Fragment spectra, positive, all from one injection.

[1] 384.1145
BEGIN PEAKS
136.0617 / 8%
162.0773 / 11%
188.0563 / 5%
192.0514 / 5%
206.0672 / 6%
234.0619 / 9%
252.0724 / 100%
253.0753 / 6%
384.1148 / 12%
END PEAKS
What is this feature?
[M+H]+, C14H17N5O8, O=C(O)CC(Nc1ncnc2c1ncn2C1OC(CO)C(O)C1O)C(=O)O, S-N6-succinyladenosine [level 2]. Eluted at 0.5 min.
Fragment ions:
m/z 136.0617 C5H6N5+ protonated adenine
m/z 162.0773 C7H8N5+
m/z 188.0563 C8H6N5O+ (C6H12O7 lost)
m/z 192.0514 C7H6N5O2+ (C7H12O6 lost)
m/z 206.0672 C8H8N5O2+ (C6H10O6 lost)
m/z 234.0619 C9H8N5O3+ (C5H10O5 lost)
m/z 252.0724 C9H10N5O4+ (piece *n1cnc2c(NC(CC(=O)O)C(=O)O)ncnc21)
m/z 384.1148 C14H18N5O8+ precursor

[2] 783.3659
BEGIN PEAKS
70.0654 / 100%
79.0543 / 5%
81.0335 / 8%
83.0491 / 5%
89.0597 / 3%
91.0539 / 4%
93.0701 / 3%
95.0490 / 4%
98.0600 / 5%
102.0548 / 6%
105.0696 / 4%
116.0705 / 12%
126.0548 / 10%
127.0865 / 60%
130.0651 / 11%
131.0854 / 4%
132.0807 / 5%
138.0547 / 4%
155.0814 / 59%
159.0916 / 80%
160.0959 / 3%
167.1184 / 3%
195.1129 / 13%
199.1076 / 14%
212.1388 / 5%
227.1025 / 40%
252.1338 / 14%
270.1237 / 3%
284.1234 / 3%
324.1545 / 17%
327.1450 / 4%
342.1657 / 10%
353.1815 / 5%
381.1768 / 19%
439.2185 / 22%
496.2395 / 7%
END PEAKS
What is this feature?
Likely formula C37H50N8O11 ([M+H]+, ion C37H51N8O11+). Eluted at 2.8 min.
Fragment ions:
m/z 70.0654 C4H8N+
m/z 79.0543 C6H7+
m/z 81.0335 C5H5O+
m/z 83.0491 C5H7O+
m/z 98.0600 C5H8NO+
m/z 102.0548 C4H8NO2+
m/z 116.0705 C5H10NO2+
m/z 126.0548 C6H8NO2+
m/z 127.0865 C6H11N2O+
m/z 130.0651 C9H8N+
m/z 132.0807 C9H10N+
m/z 138.0547 C7H8NO2+
m/z 155.0814 C7H11N2O2+
m/z 159.0916 C10H11N2+
m/z 195.1129 C10H15N2O2+
m/z 199.1076 C9H15N2O3+
m/z 212.1388 C10H18N3O2+
m/z 227.1025 C10H15N2O4+
m/z 252.1338 C12H18N3O3+
m/z 324.1545 C15H22N3O5+
m/z 342.1657 C15H24N3O6+

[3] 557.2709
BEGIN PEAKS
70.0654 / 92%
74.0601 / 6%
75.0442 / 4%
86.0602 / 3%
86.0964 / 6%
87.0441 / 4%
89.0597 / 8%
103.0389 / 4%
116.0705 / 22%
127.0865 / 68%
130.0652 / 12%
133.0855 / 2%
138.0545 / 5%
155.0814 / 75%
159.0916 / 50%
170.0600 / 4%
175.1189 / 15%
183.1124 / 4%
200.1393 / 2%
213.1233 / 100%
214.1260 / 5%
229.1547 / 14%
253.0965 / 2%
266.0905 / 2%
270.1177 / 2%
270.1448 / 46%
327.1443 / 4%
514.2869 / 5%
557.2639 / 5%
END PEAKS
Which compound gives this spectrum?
Likely formula C27H36N6O7 ([M+H]+, ion C27H37N6O7+). Eluted at 2.6 min.
Candidates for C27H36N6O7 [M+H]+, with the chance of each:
CC(O)C(NC(=O)C(N)Cc1c[nH]c2ccccc12)C(=O)NCC(=O)N1CCCC1C(=O)N1CCCC1C(=O)O (in silico), p=22%
other, p=78%
Fragment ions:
m/z 70.0654 C4H8N+
m/z 74.0601 C3H8NO+
m/z 75.0442 C3H7O2+
m/z 86.0964 C5H12N+
m/z 87.0441 C4H7O2+
m/z 116.0705 C5H10NO2+
m/z 127.0865 C6H11N2O+
m/z 130.0652 C9H8N+
m/z 138.0545 C7H8NO2+
m/z 155.0814 C7H11N2O2+
m/z 159.0916 C10H11N2+
m/z 175.1189 C6H15N4O2+
m/z 213.1233 C10H17N2O3+
m/z 229.1547 C11H21N2O3+
m/z 270.1448 C12H20N3O4+

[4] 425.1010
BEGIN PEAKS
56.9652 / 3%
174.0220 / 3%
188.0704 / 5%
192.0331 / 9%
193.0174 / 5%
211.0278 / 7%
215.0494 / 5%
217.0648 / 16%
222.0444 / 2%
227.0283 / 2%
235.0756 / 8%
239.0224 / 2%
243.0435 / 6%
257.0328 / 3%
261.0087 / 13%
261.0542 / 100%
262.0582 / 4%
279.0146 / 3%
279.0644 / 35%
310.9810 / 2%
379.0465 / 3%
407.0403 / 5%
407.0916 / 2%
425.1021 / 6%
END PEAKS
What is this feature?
Not annotated. Eluted at 0.9 min.

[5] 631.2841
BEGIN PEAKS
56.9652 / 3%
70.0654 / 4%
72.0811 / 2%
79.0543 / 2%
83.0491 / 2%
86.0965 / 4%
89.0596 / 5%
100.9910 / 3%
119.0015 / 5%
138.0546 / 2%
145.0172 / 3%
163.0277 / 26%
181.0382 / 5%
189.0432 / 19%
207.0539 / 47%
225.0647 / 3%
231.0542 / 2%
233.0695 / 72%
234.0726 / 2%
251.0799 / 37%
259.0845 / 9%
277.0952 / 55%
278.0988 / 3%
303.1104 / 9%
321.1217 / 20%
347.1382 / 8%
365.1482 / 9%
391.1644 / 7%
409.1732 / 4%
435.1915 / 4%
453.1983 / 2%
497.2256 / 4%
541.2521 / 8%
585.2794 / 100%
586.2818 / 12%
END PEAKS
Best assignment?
Not annotated. Eluted at 2.9 min.

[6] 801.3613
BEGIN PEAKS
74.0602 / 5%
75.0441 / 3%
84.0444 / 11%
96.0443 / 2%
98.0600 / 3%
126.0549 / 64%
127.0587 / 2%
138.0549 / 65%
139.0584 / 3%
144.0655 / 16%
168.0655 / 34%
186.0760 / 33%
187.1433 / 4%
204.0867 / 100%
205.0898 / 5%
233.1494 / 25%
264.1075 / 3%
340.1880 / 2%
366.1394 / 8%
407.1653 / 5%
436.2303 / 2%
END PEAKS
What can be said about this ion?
Composition C32H57N4O19+; not identified further. Eluted at 0.6 min.
Fragment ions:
m/z 74.0602 C3H8NO+
m/z 84.0444 C4H6NO+
m/z 126.0549 C6H8NO2+
m/z 138.0549 C7H8NO2+
m/z 144.0655 C6H10NO3+
m/z 168.0655 C8H10NO3+
m/z 186.0760 C8H12NO4+
m/z 204.0867 C8H14NO5+
m/z 233.1494 C10H21N2O4+
m/z 366.1394 C14H24NO10+

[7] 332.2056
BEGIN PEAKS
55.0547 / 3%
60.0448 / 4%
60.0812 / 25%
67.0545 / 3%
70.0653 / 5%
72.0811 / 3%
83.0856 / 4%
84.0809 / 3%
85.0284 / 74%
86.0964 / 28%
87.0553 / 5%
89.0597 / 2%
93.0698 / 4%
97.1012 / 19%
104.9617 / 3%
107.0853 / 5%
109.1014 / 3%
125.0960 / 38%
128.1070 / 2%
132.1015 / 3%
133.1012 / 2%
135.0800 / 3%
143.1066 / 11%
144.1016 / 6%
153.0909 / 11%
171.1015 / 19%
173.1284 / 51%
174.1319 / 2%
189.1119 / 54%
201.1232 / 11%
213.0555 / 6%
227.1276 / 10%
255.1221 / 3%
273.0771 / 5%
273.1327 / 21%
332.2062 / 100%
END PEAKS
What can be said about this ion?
acylcarnitine; CAR 9:1;O2; C16H29NO6; [M+H]+. Eluted at 2.8 min.
Fragment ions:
m/z 55.0547 C4H7+
m/z 60.0448 C2H6NO+
m/z 60.0812 C3H10N+
m/z 70.0653 C4H8N+
m/z 83.0856 C6H11+
m/z 84.0809 C5H10N+
m/z 85.0284 C4H5O2+
m/z 86.0964 C5H12N+
m/z 93.0698 C7H9+
m/z 97.1012 C7H13+
m/z 107.0853 C8H11+
m/z 109.1014 C8H13+
m/z 125.0960 C8H13O+
m/z 132.1015 C6H14NO2+
m/z 135.0800 C9H11O+ (C7H19NO5 lost)
m/z 143.1066 C8H15O2+ (C8H15NO4 lost)
m/z 144.1016 C7H14NO2+ (C9H16O4 lost)
m/z 153.0909 C9H13O2+ (C7H17NO4 lost)
m/z 171.1015 C9H15O3+ (C7H15NO3 lost)
m/z 189.1119 C9H17O4+ (C7H13NO2 lost)
m/z 227.1276 C12H19O4+ (C4H11NO2 lost)
m/z 255.1221 C13H19O5+ (C3H11NO lost)
m/z 273.1327 C13H21O6+ (C3H9N lost)
m/z 332.2062 C16H30NO6+ precursor

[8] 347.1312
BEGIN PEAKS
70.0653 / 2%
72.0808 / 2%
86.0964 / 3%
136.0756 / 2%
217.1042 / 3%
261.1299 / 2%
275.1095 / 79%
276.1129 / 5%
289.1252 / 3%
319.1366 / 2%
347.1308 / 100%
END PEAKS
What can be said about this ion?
Likely formula C13H24O9 ([M+Na]+, ion C13H24NaO9+). Likely class: Carboxylic acids and derivatives. Eluted at 2.3 min.
Candidates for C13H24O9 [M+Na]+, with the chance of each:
CC(OCCOCCOCCOCCOCC(=O)O)C(=O)O (in silico), p=6%
COC(=O)COCCOCCOCCOCCOCC(=O)O, p=4%
other, p=90%
Fragment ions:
m/z 275.1095 C10H20NaO7+ (C3H4O2 lost)
m/z 347.1308 C13H24NaO9+ precursor

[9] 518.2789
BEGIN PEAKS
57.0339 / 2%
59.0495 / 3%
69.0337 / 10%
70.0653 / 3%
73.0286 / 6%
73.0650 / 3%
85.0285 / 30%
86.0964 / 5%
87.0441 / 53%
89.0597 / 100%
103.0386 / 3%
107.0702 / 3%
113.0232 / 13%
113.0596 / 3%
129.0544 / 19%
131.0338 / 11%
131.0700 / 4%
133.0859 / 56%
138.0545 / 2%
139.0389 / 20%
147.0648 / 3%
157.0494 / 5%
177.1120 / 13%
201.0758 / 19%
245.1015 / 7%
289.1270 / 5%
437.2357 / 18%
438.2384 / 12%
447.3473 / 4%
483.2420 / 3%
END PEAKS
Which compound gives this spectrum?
Likely formula C21H40O13 ([M+NH4]+, ion C21H44NO13+). Eluted at 2.3 min.
Fragment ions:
m/z 69.0337 C4H5O+
m/z 73.0286 C3H5O2+
m/z 85.0285 C4H5O2+
m/z 87.0441 C4H7O2+
m/z 89.0597 C4H9O2+
m/z 113.0232 C5H5O3+
m/z 129.0544 C6H9O3+
m/z 131.0338 C5H7O4+
m/z 139.0389 C7H7O3+
m/z 157.0494 C7H9O4+
m/z 177.1120 C8H17O4+
m/z 201.0758 C9H13O5+
m/z 245.1015 C11H17O6+

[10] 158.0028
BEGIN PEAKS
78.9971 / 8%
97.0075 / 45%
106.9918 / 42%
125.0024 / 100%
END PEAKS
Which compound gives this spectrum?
No annotation. Eluted at 3.1 min.

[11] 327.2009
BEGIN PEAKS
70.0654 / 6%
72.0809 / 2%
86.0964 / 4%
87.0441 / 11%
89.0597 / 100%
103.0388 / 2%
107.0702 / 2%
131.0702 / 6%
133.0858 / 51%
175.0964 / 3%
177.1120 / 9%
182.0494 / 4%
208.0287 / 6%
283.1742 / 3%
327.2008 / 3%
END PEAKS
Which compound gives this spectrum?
Composition C14H31O8+; not identified further. Likely class: Organooxygen compounds. Eluted at 2.5 min.
Fragment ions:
m/z 87.0441 C4H7O2+
m/z 89.0597 C4H9O2+
m/z 131.0702 C6H11O3+ (C8H20O5 lost)
m/z 177.1120 C8H17O4+ (C6H14O4 lost)
m/z 327.2008 C14H31O8+ precursor

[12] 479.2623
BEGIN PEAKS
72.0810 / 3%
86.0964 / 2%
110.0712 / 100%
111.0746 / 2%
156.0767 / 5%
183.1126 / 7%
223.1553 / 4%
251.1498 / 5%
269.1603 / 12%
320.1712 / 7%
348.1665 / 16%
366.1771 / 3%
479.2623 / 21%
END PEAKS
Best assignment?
Composition C22H35N6O6+; not identified further. Eluted at 2.9 min.
Fragment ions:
m/z 110.0712 C5H8N3+
m/z 156.0767 C6H10N3O2+
m/z 183.1126 C9H15N2O2+
m/z 269.1603 C12H21N4O3+
m/z 320.1712 C15H22N5O3+ (C7H13NO3 lost)
m/z 348.1665 C16H22N5O4+ (C6H13NO2 lost)
m/z 479.2623 C22H35N6O6+ precursor

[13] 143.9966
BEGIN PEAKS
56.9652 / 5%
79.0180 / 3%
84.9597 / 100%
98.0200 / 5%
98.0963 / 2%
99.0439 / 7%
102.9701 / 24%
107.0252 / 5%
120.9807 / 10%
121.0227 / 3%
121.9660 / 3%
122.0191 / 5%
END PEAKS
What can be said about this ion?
Not annotated. Eluted at 2.3 min.

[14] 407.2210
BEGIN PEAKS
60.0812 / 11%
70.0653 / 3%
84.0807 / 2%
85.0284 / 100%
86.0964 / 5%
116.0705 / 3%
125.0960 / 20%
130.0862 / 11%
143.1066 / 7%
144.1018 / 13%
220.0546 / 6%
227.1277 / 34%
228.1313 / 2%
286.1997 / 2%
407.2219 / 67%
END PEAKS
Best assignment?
Likely formula C18H34N2O6S ([M+H]+, ion C18H35N2O6S+). Eluted at 2.7 min.
Candidates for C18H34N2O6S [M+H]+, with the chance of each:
CCCCCC(CC(=O)OC(CC(=O)[O-])C[N+](C)(C)C)SCC(N)C(=O)O (in silico), p=19%
other, p=81%
Fragment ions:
m/z 60.0812 C3H10N+
m/z 85.0284 C4H5O2+
m/z 86.0964 C5H12N+
m/z 125.0960 C8H13O+
m/z 130.0862 C6H12NO2+
m/z 143.1066 C8H15O2+
m/z 144.1018 C7H14NO2+
m/z 227.1277 C12H19O4+ (C6H16N2O2S lost)
m/z 407.2219 C18H35N2O6S+ precursor

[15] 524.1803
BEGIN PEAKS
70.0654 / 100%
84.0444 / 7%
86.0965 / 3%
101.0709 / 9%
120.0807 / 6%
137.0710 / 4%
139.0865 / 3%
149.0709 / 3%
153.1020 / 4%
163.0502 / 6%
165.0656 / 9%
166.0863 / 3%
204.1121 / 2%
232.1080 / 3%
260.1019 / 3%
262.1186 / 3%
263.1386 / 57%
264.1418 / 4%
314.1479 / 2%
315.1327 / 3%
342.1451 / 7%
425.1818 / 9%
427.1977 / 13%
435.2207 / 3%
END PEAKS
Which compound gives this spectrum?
Likely formula C22H26N4O8S ([M+NH4]+, ion C22H30N5O8S+). Likely class: Carboxylic acids and derivatives. Eluted at 2.7 min.
Fragment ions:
m/z 70.0654 C4H8N+
m/z 84.0444 C4H6NO+
m/z 101.0709 C4H9N2O+
m/z 120.0807 C8H10N+
m/z 137.0710 C7H9N2O+
m/z 163.0502 C8H7N2O2+
m/z 165.0656 C8H9N2O2+
m/z 263.1386 C14H19N2O3+
m/z 425.1818 C22H25N4O5+ (H5NO3S lost)
m/z 427.1977 C22H27N4O5+ (H3NO3S lost)

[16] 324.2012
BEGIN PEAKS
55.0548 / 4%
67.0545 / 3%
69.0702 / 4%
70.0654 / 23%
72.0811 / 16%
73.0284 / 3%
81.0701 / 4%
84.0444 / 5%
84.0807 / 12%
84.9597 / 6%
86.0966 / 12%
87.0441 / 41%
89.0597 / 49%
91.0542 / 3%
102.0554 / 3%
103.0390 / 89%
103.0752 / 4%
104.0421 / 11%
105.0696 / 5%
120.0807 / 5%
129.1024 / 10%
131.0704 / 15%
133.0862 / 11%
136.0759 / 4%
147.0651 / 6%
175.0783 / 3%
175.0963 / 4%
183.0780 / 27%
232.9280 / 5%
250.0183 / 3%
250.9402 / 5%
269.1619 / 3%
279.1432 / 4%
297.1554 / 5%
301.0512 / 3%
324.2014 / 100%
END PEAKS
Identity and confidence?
Composition C14H30NO7+; not identified further. This ion alone may not settle the call. Eluted at 2.1 min.
Fragment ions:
m/z 55.0548 C4H7+
m/z 69.0702 C5H9+
m/z 70.0654 C4H8N+
m/z 72.0811 C4H10N+
m/z 81.0701 C6H9+
m/z 84.0444 C4H6NO+
m/z 84.0807 C5H10N+
m/z 86.0966 C5H12N+
m/z 87.0441 C4H7O2+
m/z 89.0597 C4H9O2+
m/z 103.0390 C4H7O3+
m/z 103.0752 C5H11O2+
m/z 105.0696 C8H9+
m/z 120.0807 C8H10N+
m/z 131.0704 C6H11O3+ (C8H19NO4 lost)
m/z 136.0759 C8H10NO+ (C6H20O6 lost)
m/z 147.0651 C6H11O4+ (C8H19NO3 lost)
m/z 175.0963 C8H15O4+ (C6H15NO3 lost)
m/z 279.1432 C12H23O7+ (C2H7N lost)
m/z 324.2014 C14H30NO7+ precursor

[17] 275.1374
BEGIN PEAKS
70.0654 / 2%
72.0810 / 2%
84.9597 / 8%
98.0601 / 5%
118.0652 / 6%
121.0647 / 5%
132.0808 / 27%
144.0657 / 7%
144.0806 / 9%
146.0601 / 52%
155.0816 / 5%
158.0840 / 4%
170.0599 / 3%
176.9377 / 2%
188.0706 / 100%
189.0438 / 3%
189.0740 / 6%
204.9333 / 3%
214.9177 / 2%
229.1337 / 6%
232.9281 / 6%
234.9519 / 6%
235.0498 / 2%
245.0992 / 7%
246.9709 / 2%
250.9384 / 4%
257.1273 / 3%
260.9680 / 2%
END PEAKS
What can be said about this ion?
[M+H]+ of C15H18N2O3. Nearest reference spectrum C4:0 N-Acyl Tryptophan, CCCC(=O)NC(Cc1c[nH]c2ccccc12)C(=O)O; the fit is partial, so an isomer is as likely. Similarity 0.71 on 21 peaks. Eluted at 1.5 min.
Fragment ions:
m/z 70.0654 C4H8N+
m/z 72.0810 C4H10N+
m/z 98.0601 C5H8NO+ (C10H11NO2 lost)
m/z 118.0652 C8H8N+ (C7H11NO3 lost)
m/z 121.0647 C8H9O+ (C7H10N2O2 lost)
m/z 132.0808 C9H10N+ (C6H9NO3 lost)
m/z 144.0657 C6H10NO3+ (C9H9N lost)
m/z 144.0806 C10H10N+ (C5H9NO3 lost)
m/z 146.0601 C9H8NO+ (C6H11NO2 lost)
m/z 155.0816 C7H11N2O2+ (C8H8O lost)
m/z 170.0599 C11H8NO+ (C4H11NO2 lost)
m/z 188.0706 C11H10NO2+ (C4H9NO lost)
m/z 229.1337 C14H17N2O+ (CH2O2 lost)

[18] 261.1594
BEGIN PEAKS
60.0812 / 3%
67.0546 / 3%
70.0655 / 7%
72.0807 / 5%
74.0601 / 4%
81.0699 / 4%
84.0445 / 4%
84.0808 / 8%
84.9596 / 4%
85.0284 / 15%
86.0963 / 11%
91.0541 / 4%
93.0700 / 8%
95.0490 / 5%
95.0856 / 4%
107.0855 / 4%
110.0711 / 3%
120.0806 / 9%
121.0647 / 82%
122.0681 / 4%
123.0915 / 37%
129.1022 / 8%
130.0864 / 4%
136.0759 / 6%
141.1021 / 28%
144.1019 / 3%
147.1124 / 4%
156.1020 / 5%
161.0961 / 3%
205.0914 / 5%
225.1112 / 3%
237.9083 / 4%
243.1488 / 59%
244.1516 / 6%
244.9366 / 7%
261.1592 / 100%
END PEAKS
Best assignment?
Composition C15H21N2O2+; not identified further. Eluted at 2.5 min.
Fragment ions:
m/z 60.0812 C3H10N+
m/z 70.0655 C4H8N+ (C11H13NO2 lost)
m/z 72.0807 C4H10N+ (C11H11NO2 lost)
m/z 74.0601 C3H8NO+ (C12H13NO lost)
m/z 81.0699 C6H9+ (C9H12N2O2 lost)
m/z 84.0445 C4H6NO+ (C11H15NO lost)
m/z 84.0808 C5H10N+ (C10H11NO2 lost)
m/z 85.0284 C4H5O2+ (C11H16N2 lost)
m/z 86.0963 C5H12N+ (C10H9NO2 lost)
m/z 91.0541 C7H7+ (C8H14N2O2 lost)
m/z 93.0700 C7H9+ (C8H12N2O2 lost)
m/z 95.0490 C6H7O+ (C9H14N2O lost)
m/z 95.0856 C7H11+ (C8H10N2O2 lost)
m/z 107.0855 C8H11+ (C7H10N2O2 lost)
m/z 120.0806 C8H10N+ (C7H11NO2 lost)
m/z 121.0647 C8H9O+ (C7H12N2O lost)
m/z 123.0915 C7H11N2+ (C8H10O2 lost)
m/z 129.1022 C6H13N2O+ (C9H8O lost)
m/z 130.0864 C6H12NO2+ (C9H9N lost)
m/z 136.0759 C8H10NO+ (C7H11NO lost)
m/z 141.1021 C7H13N2O+ (C8H8O lost)
m/z 147.1124 C6H15N2O2+ (C9H6 lost)
m/z 156.1020 C8H14NO2+ (C7H7N lost)
m/z 243.1488 C15H19N2O+ (H2O lost)
m/z 261.1592 C15H21N2O2+ precursor

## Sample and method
Source: Homo sapiens
Mass spectrometer: Q Exactive
Study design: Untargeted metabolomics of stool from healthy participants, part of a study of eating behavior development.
Extract: ethanol-water (9:1)
Clinical group: healthy
Material: stool
Method: C18 RP-UHPLC, Q Exactive, positive mode
Project: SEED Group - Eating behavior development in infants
Keywords: Metabolomics
